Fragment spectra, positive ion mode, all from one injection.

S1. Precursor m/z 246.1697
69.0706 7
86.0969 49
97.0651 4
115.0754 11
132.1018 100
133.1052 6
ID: Level 3: related to the [M+H]+ ion of Leu-C7:0, CCCCCCC(=O)NC(CC(C)C)C(=O)O, with +O -CH2 (+1.9793 Da). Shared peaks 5, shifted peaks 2. Ion C12H24NO4+, neutral C12H23NO4. The scaffold is a hypothesis. Elutes at 0.6 min.
Peak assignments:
69.0706 C5H9+ (C7H15NO4 lost)
86.0969 C5H12N+ (C7H12O4 lost)
97.0651 C6H9O+ (C6H15NO3 lost)
115.0754 C6H11O2+ (C6H13NO2 lost)
132.1018 C6H14NO2+ (C6H10O2 lost)

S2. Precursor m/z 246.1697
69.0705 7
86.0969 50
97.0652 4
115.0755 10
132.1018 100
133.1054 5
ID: Level 3: related to the [M+H]+ ion of Leu-C7:0, CCCCCCC(=O)NC(CC(C)C)C(=O)O, with +O -CH2 (+1.9793 Da). 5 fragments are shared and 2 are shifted. That gives C12H23NO4 ([M+H]+). The link is tentative. Elutes at 0.6 min.
Peak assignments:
69.0705 C5H9+ (C7H15NO4 lost)
86.0969 C5H12N+ (C7H12O4 lost)
97.0652 C6H9O+ (C6H15NO3 lost)
115.0755 C6H11O2+ (C6H13NO2 lost)
132.1018 C6H14NO2+ (C6H10O2 lost)

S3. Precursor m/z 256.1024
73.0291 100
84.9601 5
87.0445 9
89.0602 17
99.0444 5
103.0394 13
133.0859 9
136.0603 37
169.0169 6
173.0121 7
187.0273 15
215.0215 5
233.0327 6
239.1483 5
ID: Composition C8H18NO8+; not identified further. Confidence 0.94. Elutes at 0.7 min.
Peak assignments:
73.0291 C3H5O2+ (C5H13NO6 lost)
87.0445 C4H7O2+ (C4H11NO6 lost)
89.0602 C4H9O2+ (C4H9NO6 lost)
99.0444 C5H7O2+ (C3H11NO6 lost)
103.0394 C4H7O3+ (C4H11NO5 lost)
133.0859 C6H13O3+ (C2H5NO5 lost)

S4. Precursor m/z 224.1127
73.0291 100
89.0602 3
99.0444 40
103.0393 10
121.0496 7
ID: Likely formula C8H14O6 ([M+NH4]+, ion C8H18NO6+). Confidence 0.97. Elutes at 0.7 min.
Peak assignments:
73.0291 C3H5O2+ (C5H13NO4 lost)
99.0444 C5H7O2+ (C3H11NO4 lost)
103.0393 C4H7O3+ (C4H11NO3 lost)
121.0496 C4H9O4+ (C4H9NO2 lost)

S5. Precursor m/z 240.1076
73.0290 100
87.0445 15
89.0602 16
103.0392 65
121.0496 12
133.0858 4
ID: Likely formula C8H14O7 ([M+NH4]+, ion C8H18NO7+). Confidence 0.97. Elutes at 0.7 min.
Ranked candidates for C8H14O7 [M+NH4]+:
acetyloxymethoxymethoxymethoxymethyl acetate, CC(=O)OCOCOCOCOC(C)=O (0.26)
O=C(CCO)OCOCOC(=O)CCO (in silico) (0.03)
O=CC(OCCO)OC(C=O)OCCO (0.03)
something else (0.68)
Peak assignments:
73.0290 C3H5O2+ (C5H13NO5 lost)
87.0445 C4H7O2+ (C4H11NO5 lost)
89.0602 C4H9O2+ (C4H9NO5 lost)
103.0392 C4H7O3+ (C4H11NO4 lost)
121.0496 C4H9O4+ (C4H9NO3 lost)
133.0858 C6H13O3+ (C2H5NO4 lost)

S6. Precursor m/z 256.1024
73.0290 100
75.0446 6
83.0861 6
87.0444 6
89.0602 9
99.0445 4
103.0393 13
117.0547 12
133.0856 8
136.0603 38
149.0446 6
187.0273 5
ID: Composition C8H18NO8+; not identified further. Confidence 0.94. Elutes at 0.8 min.
Peak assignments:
73.0290 C3H5O2+ (C5H13NO6 lost)
75.0446 C3H7O2+ (C5H11NO6 lost)
83.0861 C6H11+ (C2H7NO8 lost)
87.0444 C4H7O2+ (C4H11NO6 lost)
89.0602 C4H9O2+ (C4H9NO6 lost)
103.0393 C4H7O3+ (C4H11NO5 lost)
117.0547 C5H9O3+ (C3H9NO5 lost)
133.0856 C6H13O3+ (C2H5NO5 lost)
149.0446 C5H9O5+ (C3H9NO3 lost)

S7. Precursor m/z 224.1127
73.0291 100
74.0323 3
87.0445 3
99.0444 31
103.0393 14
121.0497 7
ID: Likely formula C8H14O6 ([M+NH4]+, ion C8H18NO6+). Confidence 0.98. Elutes at 0.8 min.
Peak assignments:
73.0291 C3H5O2+ (C5H13NO4 lost)
99.0444 C5H7O2+ (C3H11NO4 lost)
103.0393 C4H7O3+ (C4H11NO3 lost)
121.0497 C4H9O4+ (C4H9NO2 lost)

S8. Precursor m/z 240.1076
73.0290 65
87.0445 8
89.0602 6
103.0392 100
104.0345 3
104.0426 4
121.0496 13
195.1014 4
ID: Likely formula C8H14O7 ([M+NH4]+, ion C8H18NO7+). Confidence 0.98. Elutes at 0.8 min.
Ranked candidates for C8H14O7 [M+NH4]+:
acetyloxymethoxymethoxymethoxymethyl acetate, CC(=O)OCOCOCOCOC(C)=O (0.26)
O=C(CCO)OCOCOC(=O)CCO (in silico) (0.03)
O=CC(OCCO)OC(C=O)OCCO (0.03)
something else (0.68)
Peak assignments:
73.0290 C3H5O2+ (C5H13NO5 lost)
87.0445 C4H7O2+ (C4H11NO5 lost)
89.0602 C4H9O2+ (C4H9NO5 lost)
103.0392 C4H7O3+ (C4H11NO4 lost)
121.0496 C4H9O4+ (C4H9NO3 lost)

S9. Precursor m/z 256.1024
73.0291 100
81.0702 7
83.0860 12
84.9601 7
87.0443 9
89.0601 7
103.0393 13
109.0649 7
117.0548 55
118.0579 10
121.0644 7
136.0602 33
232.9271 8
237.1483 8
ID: Composition C8H18NO8+; not identified further. Confidence 0.96. Elutes at 0.8 min.
Peak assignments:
73.0291 C3H5O2+ (C5H13NO6 lost)
81.0702 C6H9+ (C2H9NO8 lost)
83.0860 C6H11+ (C2H7NO8 lost)
87.0443 C4H7O2+ (C4H11NO6 lost)
89.0601 C4H9O2+ (C4H9NO6 lost)
103.0393 C4H7O3+ (C4H11NO5 lost)
109.0649 C7H9O+ (CH9NO7 lost)
117.0548 C5H9O3+ (C3H9NO5 lost)

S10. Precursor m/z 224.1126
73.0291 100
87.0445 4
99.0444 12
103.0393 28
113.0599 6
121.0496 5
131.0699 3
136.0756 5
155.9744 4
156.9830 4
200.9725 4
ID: Likely formula C8H14O6 ([M+NH4]+, ion C8H18NO6+). Confidence 0.97. Elutes at 0.9 min.
Peak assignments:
73.0291 C3H5O2+ (C5H13NO4 lost)
99.0444 C5H7O2+ (C3H11NO4 lost)
103.0393 C4H7O3+ (C4H11NO3 lost)
113.0599 C6H9O2+ (C2H9NO4 lost)
121.0496 C4H9O4+ (C4H9NO2 lost)

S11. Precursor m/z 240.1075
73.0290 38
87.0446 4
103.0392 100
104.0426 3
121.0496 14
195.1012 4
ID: Likely formula C8H14O7 ([M+NH4]+, ion C8H18NO7+). Confidence 0.98. Elutes at 0.9 min.
Ranked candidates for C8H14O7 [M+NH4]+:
acetyloxymethoxymethoxymethoxymethyl acetate, CC(=O)OCOCOCOCOC(C)=O (0.26)
O=C(CCO)OCOCOC(=O)CCO (in silico) (0.03)
O=CC(OCCO)OC(C=O)OCCO (0.03)
something else (0.68)
Peak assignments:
73.0290 C3H5O2+ (C5H13NO5 lost)
87.0446 C4H7O2+ (C4H11NO5 lost)
103.0392 C4H7O3+ (C4H11NO4 lost)
121.0496 C4H9O4+ (C4H9NO3 lost)

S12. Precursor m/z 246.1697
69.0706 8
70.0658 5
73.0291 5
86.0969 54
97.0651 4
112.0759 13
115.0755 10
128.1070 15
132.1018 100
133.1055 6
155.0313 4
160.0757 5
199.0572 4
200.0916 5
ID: Composition C12H24NO4+; not identified further. Likely class: Carboxylic acids and derivatives. Confidence 1.00. Elutes at 0.9 min.
Peak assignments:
69.0706 C5H9+ (C7H15NO4 lost)
70.0658 C4H8N+ (C8H16O4 lost)
73.0291 C3H5O2+ (C9H19NO2 lost)
86.0969 C5H12N+ (C7H12O4 lost)
112.0759 C6H10NO+ (C6H14O3 lost)
115.0755 C6H11O2+ (C6H13NO2 lost)
128.1070 C7H14NO+ (C5H10O3 lost)
132.1018 C6H14NO2+ (C6H10O2 lost)

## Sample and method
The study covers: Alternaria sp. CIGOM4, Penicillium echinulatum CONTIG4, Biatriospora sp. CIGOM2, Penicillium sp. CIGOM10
Acquired on: Q Exactive Plus
Sample: material: fungal solid rice culture extract; extract: methanol-chloroform 1:1, defatted with hexane
Title: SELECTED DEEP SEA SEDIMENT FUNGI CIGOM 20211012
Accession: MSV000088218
